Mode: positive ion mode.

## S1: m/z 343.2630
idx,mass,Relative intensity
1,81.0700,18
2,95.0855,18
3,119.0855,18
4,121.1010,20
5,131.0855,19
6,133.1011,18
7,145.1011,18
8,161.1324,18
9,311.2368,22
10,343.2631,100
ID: Ion formula C23H35O2+; adduct and structure open. Class: Fatty Acyls. RT = 518 s.
Peak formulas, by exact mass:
- m/z 343.2631 C23H35O2+ precursor
- m/z 311.2368 C22H31O+ loss of CH4O
- m/z 161.1324 C12H17+
- m/z 145.1011 C11H13+
- m/z 133.1011 C10H13+
- m/z 131.0855 C10H11+
- m/z 121.1010 C9H13+
- m/z 119.0855 C9H11+
- m/z 95.0855 C7H11+
- m/z 81.0700 C6H9+

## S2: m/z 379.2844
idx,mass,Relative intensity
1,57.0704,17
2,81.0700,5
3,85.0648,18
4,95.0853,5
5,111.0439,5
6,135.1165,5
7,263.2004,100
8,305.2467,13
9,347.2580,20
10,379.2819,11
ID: Ion formula C23H39O4+; adduct and structure open. RT = 518 s.
Peak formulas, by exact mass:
- m/z 379.2819 C23H39O4+ precursor
- m/z 347.2580 C22H35O3+ loss of CH4O
- m/z 305.2467 C20H33O2+ loss of C3H6O2
- m/z 263.2004 C17H27O2+
- m/z 135.1165 C10H15+
- m/z 111.0439 C6H7O2+
- m/z 95.0853 C7H11+
- m/z 85.0648 C5H9O+
- m/z 81.0700 C6H9+
- m/z 57.0704 C4H9+

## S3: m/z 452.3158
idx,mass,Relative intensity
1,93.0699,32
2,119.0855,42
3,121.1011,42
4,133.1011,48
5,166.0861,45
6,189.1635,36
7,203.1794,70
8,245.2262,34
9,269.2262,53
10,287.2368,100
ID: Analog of FA 20:4 amide of 4-aminophenol; mass difference +56.0262, +C3H4O. Ion C29H42NO3+, neutral C29H41NO3. The scaffold is a hypothesis. RT = 522 s.
Peak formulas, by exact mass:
- m/z 287.2368 C20H31O+
- m/z 269.2262 C20H29+
- m/z 245.2262 C18H29+
- m/z 203.1794 C15H23+
- m/z 189.1635 C14H21+
- m/z 166.0861 C9H12NO2+
- m/z 133.1011 C10H13+
- m/z 121.1011 C9H13+
- m/z 119.0855 C9H11+
- m/z 93.0699 C7H9+

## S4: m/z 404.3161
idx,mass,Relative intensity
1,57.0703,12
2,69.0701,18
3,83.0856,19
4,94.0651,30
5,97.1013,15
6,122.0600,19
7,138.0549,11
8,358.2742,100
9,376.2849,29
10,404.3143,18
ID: C25H42NO3+; most likely C25H41NO3 as [M+H]+. No structure assigned. Class: Benzene and substituted derivatives. RT = 544 s.
Peak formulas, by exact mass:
- m/z 404.3143 C25H42NO3+ precursor
- m/z 376.2849 C23H38NO3+ loss of C2H4
- m/z 358.2742 C23H36NO2+ loss of C2H6O
- m/z 138.0549 C7H8NO2+
- m/z 122.0600 C7H8NO+
- m/z 97.1013 C7H13+
- m/z 94.0651 C6H8N+
- m/z 83.0856 C6H11+
- m/z 69.0701 C5H9+
- m/z 57.0703 C4H9+
Candidates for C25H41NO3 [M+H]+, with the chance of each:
- ethyl 4-(hexadecanoylamino)benzoate, CCCCCCCCCCCCCCCC(=O)Nc1ccc(C(=O)OCC)cc1, p=23%
- CCCCCCCCCCCCCCCC(=O)Nc1cccc(C(=O)OCC)c1 (in silico), p=14%
- not listed, p=63%

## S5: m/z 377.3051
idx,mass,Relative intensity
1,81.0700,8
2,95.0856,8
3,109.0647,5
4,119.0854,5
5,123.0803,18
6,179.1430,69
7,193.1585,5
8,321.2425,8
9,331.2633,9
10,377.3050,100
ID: Ion formula C24H41O3+; adduct and structure open. Class: Fatty Acyls. RT = 548 s.
Peak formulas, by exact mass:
- m/z 377.3050 C24H41O3+ precursor
- m/z 331.2633 C22H35O2+ loss of C2H6O
- m/z 321.2425 C20H33O3+ loss of C4H8
- m/z 193.1585 C13H21O+
- m/z 179.1430 C12H19O+
- m/z 123.0803 C8H11O+
- m/z 119.0854 C9H11+
- m/z 109.0647 C7H9O+
- m/z 95.0856 C7H11+
- m/z 81.0700 C6H9+

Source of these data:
Source given for the study: environmental samples
Mass spectrometer: Q Exactive
Preparation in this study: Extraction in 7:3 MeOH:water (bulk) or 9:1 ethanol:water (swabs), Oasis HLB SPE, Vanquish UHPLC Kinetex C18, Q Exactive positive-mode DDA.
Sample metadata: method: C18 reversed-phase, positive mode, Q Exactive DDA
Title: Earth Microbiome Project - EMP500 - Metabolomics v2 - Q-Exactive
